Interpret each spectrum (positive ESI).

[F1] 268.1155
strong (>30%): 268.1155 [C11H19NNaO5+ (precursor)] 154.0839 [C6H13NNaO2+ (loss of C5H6O3)]
medium (5-30%): 222.1487 208.1334 137.0209 [C5H6NaO3+ (loss of C6H13NO2)]
weak (<5%): 250.1820 250.1089 250.0694 236.0920 222.1115 [C10H17NNaO3+ (loss of CH2O2)] 208.0967 [C11H14NO3+ (loss of H5NaO2)] 204.1013 194.1186 [C11H16NO2+ (loss of H3NaO3)] 190.0878 [C11H12NO2+ (loss of H7NaO3)] 180.0650 176.0693 [C8H11NNaO2+ (loss of C3H8O3)] 166.0861 [C9H12NO2+ (loss of C2H7NaO3)] 161.0959 150.0920 [C9H12NO+ (loss of C2H7NaO4)] 136.0745 [C6H11NNaO+ (loss of C5H8O4)] 135.0805 [C9H11O+ (loss of C2H8NNaO4)] 121.0652 [C8H9O+ (loss of C3H10NNaO4)] 118.0584 117.0547 [C5H9O3+ (loss of C6H10NNaO2)] 84.0256 74.0970 [C4H12N+ (loss of C7H7NaO5)] 59.0499 [C3H7O+]
Assignment: Likely formula C11H19NO5 ([M+Na]+, ion C11H19NNaO5+). Confidence 0.96. RT 155 s.

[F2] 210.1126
strong (>30%): 210.1127 [C11H16NO3+ (precursor)] 182.1177 [C10H16NO2+ (loss of CO)] 114.0552 [C5H8NO2+ (loss of C6H8O)] 96.0812 [C6H10N+ (loss of C5H6O3)] 86.0606 [C4H8NO+ (loss of C7H8O2)]
medium (5-30%): 192.1020 [C11H14NO2+ (loss of H2O)] 168.1027 [C9H14NO2+ (loss of C2H2O)] 166.1222 [C10H16NO+ (loss of CO2)] 164.1069 [C10H14NO+ (loss of CH2O2)] 126.0552 [C6H8NO2+ (loss of C5H8O)] 114.0915 [C6H12NO+ (loss of C5H4O2)] 98.0605 [C5H8NO+ (loss of C6H8O2)] 97.0653 [C6H9O+ (loss of C5H7NO2)] 79.0548 [C6H7+ (loss of C5H9NO3)] 70.0656 [C4H8N+ (loss of C7H8O3)] 69.0705 [C5H9+ (loss of C6H7NO3)]
weak (<5%): 164.0702 [C9H10NO2+ (loss of C2H6O)] 55.0185 [C3H3O+ (loss of C8H13NO2)]
Assignment: The ion is C11H16NO3+. Confidence 1.00. RT 155 s.

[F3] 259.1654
strong (>30%): 114.0916 [C6H12NO+ (loss of C6H11NO3)]
medium (5-30%): 228.1232 [C11H18NO4+ (loss of CH5N)] 227.1391 [C11H19N2O3+ (loss of CH4O)] 210.1126 [C11H16NO3+ (loss of CH7NO)] 129.0548 [C6H9O3+ (loss of C6H14N2O)] 114.0555 [C5H8NO2+ (loss of C7H15NO2)] 101.0601 [C5H9O2+ (loss of C7H14N2O2)] 96.0813 [C6H10N+ (loss of C6H13NO4)]
weak (<5%): 131.1181 [C6H15N2O+ (loss of C6H8O3)]
Assignment: Likely formula C12H22N2O4 ([M+H]+, ion C12H23N2O4+). Likely class: Fatty Acyls. Confidence 0.93. RT 156 s.

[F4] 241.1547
strong (>30%): 224.1282 [C12H18NO3+ (loss of NH3)] 114.0916 [C6H12NO+ (loss of C6H9NO2)]
medium (5-30%): 241.1550 [C12H21N2O3+ (precursor)] 206.1176 [C12H16NO2+ (loss of H2O + NH3)] 157.0974 [C7H13N2O2+ (loss of C5H8O)] 115.0950 111.0444 [C6H7O2+ (loss of C6H14N2O)] 96.0812 [C6H10N+ (loss of C6H11NO3)] 83.0497 [C5H7O+ (loss of C7H14N2O2)]
Assignment: The ion is C12H21N2O3+. Confidence 1.00. RT 156 s.

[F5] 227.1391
strong (>30%): 114.0917 [C6H12NO+ (loss of C5H7NO2)]
medium (5-30%): 210.1127 [C11H16NO3+ (loss of NH3)] 182.1178 [C10H16NO2+ (loss of CH3NO)] 114.0554 [C5H8NO2+ (loss of C6H11NO)] 97.0653 [C6H9O+ (loss of C5H10N2O2)] 96.0813 [C6H10N+ (loss of C5H9NO3)] 72.0815 [C4H10N+ (loss of C7H9NO3)] 71.0861 [C5H11+ (loss of C6H8N2O3)] 69.0705 [C5H9+ (loss of C6H10N2O3)]
weak (<5%): 100.1126 [C6H14N+ (loss of C5H5NO3)] 86.0606 [C4H8NO+ (loss of C7H11NO2)]
Assignment: The ion is C11H19N2O3+. Confidence 1.00. RT 157 s.

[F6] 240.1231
strong (>30%): 114.0917 [C6H12NO+ (loss of C6H6O3)]
medium (5-30%): 240.1228 [C12H18NO4+ (precursor)] 127.0392 [C6H7O3+ (loss of C6H11NO)] 99.0445 [C5H7O2+ (loss of C7H11NO2)] 96.0813 [C6H10N+ (loss of C6H8O4)]
Assignment: The ion is C12H18NO4+. Confidence 1.00. RT 157 s.

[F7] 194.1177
strong (>30%): 152.1070 [C9H14NO+ (loss of C2H2O)] 110.0603 [C6H8NO+ (loss of C5H8O)]
medium (5-30%): 194.1176 [C11H16NO2+ (precursor)] 176.1071 [C11H14NO+ (loss of H2O)] 166.1225 [C10H16NO+ (loss of CO)] 134.0966 [C9H12N+ (loss of C2H4O2)] 124.1122 [C8H14N+ (loss of C3H2O2)] 98.0604 [C5H8NO+ (loss of C6H8O)] 97.0653 [C6H9O+ (loss of C5H7NO)] 96.0811 [C6H10N+ (loss of C5H6O2)] 82.0656 [C5H8N+ (loss of C6H8O2)] 79.0548 [C6H7+ (loss of C5H9NO2)] 69.0706 [C5H9+ (loss of C6H7NO2)] 56.0502 [C3H6N+ (loss of C8H10O2)]
weak (<5%): 131.0857 [C10H11+ (loss of CH5NO2)]
Assignment: The ion is C11H16NO2+. Confidence 1.00. RT 158 s.

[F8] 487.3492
strong (>30%): 487.3487 [C24H47N4O6+ (precursor)] 114.0915 [C6H12NO+]
medium (5-30%): 374.2635 357.2381 338.2440 [C18H32N3O3+ (loss of C6H15NO3)] 245.1862 [C12H25N2O3+] 244.1542 228.1596 [C12H22NO3+] 227.1752 [C12H23N2O2+] 225.9552 219.0323 102.0913 [C5H12NO+] 84.0814 [C5H10N+] 74.0969 [C4H12N+] 54.9053
Assignment: Likely formula C24H46N4O6 ([M+H]+, ion C24H47N4O6+). Confidence 0.91. RT 159 s.

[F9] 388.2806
strong (>30%): 243.1705 [C12H23N2O3+ (loss of C7H15NO2)] 114.0916 [C6H12NO+] 74.0970 [C4H12N+]
medium (5-30%): 388.2799 [C19H38N3O5+ (precursor)] 275.1972 [C13H27N2O4+ (loss of C6H11NO)] 258.1693 240.1233 198.1489 [C11H20NO2+ (loss of C8H18N2O3)] 147.1127 [C6H15N2O2+] 131.1181 [C6H15N2O+] 130.0864 [C6H12NO2+] 96.0811 [C6H10N+] 89.0603 85.0651 [C5H9O+] 84.0812 [C5H10N+]
weak (<5%): 370.2318 146.1173 [C7H16NO2+] 133.0858 102.0914 [C5H12NO+] 69.0703 [C5H9+]
Assignment: Best ion formula, uncertain: C19H38N3O5+. Confidence 0.84. RT 162 s.

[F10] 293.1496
strong (>30%): 293.1511 [C15H21N2O4+ (precursor)] 276.1259 275.1389 233.1293 [C13H17N2O2+ (loss of C2H4O2)] 162.0918 [C10H12NO+ (loss of C5H9NO3)] 150.0914 [C9H12NO+ (loss of C6H9NO3)]
medium (5-30%): 275.1007 258.1132 [C15H16NO3+ (loss of H2O + NH3)] 248.1274 247.1413 247.0980 [C14H15O4+ (loss of CH6N2)] 234.1125 [C13H16NO3+ (loss of C2H5NO)] 230.1172 229.0868 [C14H13O3+ (loss of CH8N2O)] 219.1022 [C13H15O3+ (loss of C2H6N2O)] 205.1228 [C13H17O2+ (loss of C2H4N2O2)] 203.1068 [C13H15O2+ (loss of C2H6N2O2)] 202.1232 [C13H16NO+ (loss of C2H5NO3)] 201.0895 187.0753 [C12H11O2+ (loss of C3H10N2O2)] 180.0786 [C10H12O3+•] 175.0755 [C11H11O2+ (loss of C4H10N2O2)] 173.0962 [C12H13O+ (loss of C3H8N2O3)] 161.0961 [C11H13O+ (loss of C4H8N2O3)] 159.1169 [C12H15+ (loss of C3H6N2O4)] 159.0804 [C11H11O+ (loss of C4H10N2O3)] 148.0528 [C9H8O2+•] 145.1012 [C11H13+ (loss of C4H8N2O4)] 138.0915 [C8H12NO+ (loss of C7H9NO3)] 138.0552 [C7H8NO2+ (loss of C8H13NO2)] 124.0762 [C7H10NO+ (loss of C8H11NO3)] 119.0857 [C9H11+ (loss of C6H10N2O4)] 114.0916 [C6H12NO+ (loss of C9H9NO3)] 112.0758 [C6H10NO+ (loss of C9H11NO3)] 105.0704 [C8H9+ (loss of C7H12N2O4)] 69.0706 [C5H9+]
Assignment: The ion is C15H21N2O4+. Confidence 0.98. RT 163 s.
Ranked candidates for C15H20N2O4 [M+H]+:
  0.11 Bripiodionen, CC(C)C1OC(=C2C(=O)C(CC(N)=O)N=C2O)C=CC1C
  0.11 Epiderstatin, CC1CC(C)C(O)=NC1=CC(=O)CC1CC(=O)N=C(O)C1
  0.78 something else

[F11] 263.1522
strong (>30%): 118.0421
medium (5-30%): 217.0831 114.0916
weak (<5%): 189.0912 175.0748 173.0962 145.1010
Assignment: Unassigned. RT 164 s.

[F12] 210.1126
strong (>30%): 210.1124 [C11H16NO3+ (precursor)] 182.1179 [C10H16NO2+ (loss of CO)] 178.0863 [C10H12NO2+ (loss of CH4O)] 114.0553 [C5H8NO2+ (loss of C6H8O)] 96.0812 [C6H10N+ (loss of C5H6O3)] 86.0606 [C4H8NO+ (loss of C7H8O2)]
medium (5-30%): 192.1029 [C11H14NO2+ (loss of H2O)] 192.0660 168.1026 [C9H14NO2+ (loss of C2H2O)] 168.0659 [C8H10NO3+ (loss of C3H6)] 164.1068 [C10H14NO+ (loss of CH2O2)] 154.1347 152.0342 [C7H6NO3+ (loss of C4H10)] 150.0911 [C9H12NO+ (loss of C2H4O2)] 150.0545 [C8H8NO2+ (loss of C3H8O)] 136.0755 [C8H10NO+ (loss of C3H6O2)] 134.0601 [C8H8NO+ (loss of C3H8O2)] 126.0551 [C6H8NO2+ (loss of C5H8O)] 122.0601 [C7H8NO+ (loss of C4H8O2)] 114.0914 [C6H12NO+ (loss of C5H4O2)] 110.0608 [C6H8NO+ (loss of C5H8O2)] 100.0760 [C5H10NO+ (loss of C6H6O2)] 98.0606 [C5H8NO+ (loss of C6H8O2)] 97.0650 [C6H9O+ (loss of C5H7NO2)] 79.0547 [C6H7+ (loss of C5H9NO3)] 69.0705 [C5H9+ (loss of C6H7NO3)]
weak (<5%): 166.0858 135.0678 55.0549 [C4H7+ (loss of C7H9NO3)]
Assignment: The ion is C11H16NO3+. Confidence 1.00. RT 164 s.

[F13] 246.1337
strong (>30%): 178.0863 [C10H12NO2+ (loss of CH8O3)] 150.0914 [C9H12NO+ (loss of C2H8O4)] 101.0601 [C5H9O2+ (loss of C6H11NO3)] 86.0606 [C4H8NO+ (loss of C7H12O4)]
medium (5-30%): 228.1230 [C11H18NO4+ (loss of H2O)] 200.1283 [C10H18NO3+ (loss of CH2O2)] 196.0969 [C10H14NO3+ (loss of CH6O2)] 152.1070 [C9H14NO+ (loss of C2H6O4)] 118.0865 [C5H12NO2+ (loss of C6H8O3)] 111.0444 [C6H7O2+ (loss of C5H13NO3)]
weak (<5%): 83.0497 [C5H7O+ (loss of C6H13NO4)]
Assignment: Likely formula C11H19NO5 ([M+H]+, ion C11H20NO5+). Likely class: Carboxylic acids and derivatives. Confidence 0.99. RT 168 s.
Ranked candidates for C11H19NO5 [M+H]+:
  0.17 6-[(4-methoxy-4-oxobutyl)amino]-6-oxohexanoic acid, COC(=O)CCCNC(=O)CCCCC(=O)O
  0.83 something else

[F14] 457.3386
strong (>30%): 457.3383 [C23H45N4O5+ (precursor)] 214.1440 [C11H20NO3+] 114.0916 [C6H12NO+]
medium (5-30%): 440.3098 439.3277 344.2544 327.2290 [C17H31N2O4+ (loss of C6H14N2O)] 326.2428 231.1701 [C11H23N2O3+] 227.1754 [C12H23N2O2+] 209.1644 118.0869 [C5H12NO2+] 113.1076 [C6H13N2+] 101.0601 [C5H9O2+] 96.0812 [C6H10N+] 86.0607 [C4H8NO+] 83.0496 [C5H7O+] 74.0971 [C4H12N+]
weak (<5%): 340.2592 322.2502 [C18H32N3O2+ (loss of C5H13NO3)] 312.2266 226.1915 [C12H24N3O+] 143.0856 [C11H11+] 138.9889 103.8902 100.0762 [C5H10NO+] 92.9992 75.1006 69.0705 [C5H9+] 65.0369 57.0705 [C4H9+]
Assignment: Likely formula C23H44N4O5 ([M+H]+, ion C23H45N4O5+). Confidence 0.97. RT 169 s.

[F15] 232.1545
strong (>30%): 114.0917 [C6H12NO+ (loss of C5H10O3)] 100.0761 [C5H10NO+ (loss of C6H12O3)]
medium (5-30%): 214.1438 [C11H20NO3+ (loss of H2O)] 132.1021 [C6H14NO2+ (loss of C5H8O2)] 115.0757 [C6H11O2+ (loss of C5H11NO2)] 96.0813 [C6H10N+ (loss of C5H12O4)] 55.0550 [C4H7+ (loss of C7H15NO4)]
weak (<5%): 101.0601 [C5H9O2+ (loss of C6H13NO2)] 83.0497 [C5H7O+ (loss of C6H15NO3)]
Assignment: The ion is C11H22NO4+. Confidence 1.00. RT 172 s.

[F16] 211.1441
strong (>30%): 194.1177 [C11H16NO2+ (loss of NH3)] 152.1071 [C9H14NO+ (loss of C2H5NO)]
medium (5-30%): 176.1071 [C11H14NO+ (loss of H2O + NH3)] 166.1228 [C10H16NO+ (loss of CH3NO)] 110.0604 [C6H8NO+ (loss of C5H11NO)] 98.0605 [C5H8NO+ (loss of C6H11NO)]
weak (<5%): 211.1445 [C11H19N2O2+ (precursor)]
Assignment: The ion is C11H19N2O2+. Confidence 1.00. RT 175 s.

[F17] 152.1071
strong (>30%): 152.1069 [C9H14NO+ (precursor)] 124.1123 [C8H14N+ (loss of CO)] 69.0706 [C5H9+ (loss of C4H5NO)]
medium (5-30%): 129.0203 124.0759 [C7H10NO+ (loss of C2H4)] 110.0966 [C7H12N+ (loss of C2H2O)] 110.0602 [C6H8NO+ (loss of C3H6)] 96.0813 [C6H10N+ (loss of C3H4O)] 96.0445 [C5H6NO+ (loss of C4H8)] 95.0495 [C6H7O+ (loss of C3H7N)] 84.0811 [C5H10N+ (loss of C4H4O)] 84.0450 [C4H6NO+ (loss of C5H8)] 82.0655 [C5H8N+ (loss of C4H6O)] 81.0703 [C6H9+ (loss of C3H5NO)] 79.0547 [C6H7+ (loss of C3H7NO)] 70.0655 [C4H8N+ (loss of C5H6O)] 68.0501 [C4H6N+ (loss of C5H8O)] 67.0548 [C5H7+ (loss of C4H7NO)] 56.0502 [C3H6N+ (loss of C6H8O)]
weak (<5%): 147.0310 134.0963 [C9H12N+ (loss of H2O)] 128.9873 109.1012 [C8H13+ (loss of HNCO)] 108.0812 [C7H10N+ (loss of C2H4O)] 107.0857 [C8H11+ (loss of CH3NO)] 102.0550 101.0257 96.0885 95.0856 [C7H11+ (loss of C2H3NO)] 94.0654 [C6H8N+ (loss of C3H6O)]
Assignment: The ion is C9H14NO+. Confidence 1.00. RT 178 s.

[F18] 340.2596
strong (>30%): 340.2595 [C18H34N3O3+ (precursor)] 114.0917 [C6H12NO+]
medium (5-30%): 322.2489 228.1597 [C12H22NO3+ (loss of C6H12N2)] 227.1755 [C12H23N2O2+ (loss of C6H11NO)] 209.1649 [C12H21N2O+ (loss of C6H13NO2)] 113.1077 [C6H13N2+] 96.0813 [C6H10N+]
weak (<5%): 322.1296 219.2107 [C16H27+ (loss of C2H7N3O3)] 210.1124 [C11H16NO3+ (loss of C7H18N2)] 132.1020 [C6H14NO2+] 74.0971 [C4H12N+] 69.0705 [C5H9+]
Assignment: The ion is C18H34N3O3+. Confidence 0.99. RT 180 s.

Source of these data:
Source given for the study: environmental samples
Instrument: Q Exactive HF
Preparation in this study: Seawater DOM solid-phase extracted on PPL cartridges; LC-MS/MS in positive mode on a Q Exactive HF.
Setting: incubation experiment E3
Method: LC-MS/MS positive mode, Q Exactive HF
Extract: PPL solid-phase extraction
Material: seawater dissolved organic matter
Project: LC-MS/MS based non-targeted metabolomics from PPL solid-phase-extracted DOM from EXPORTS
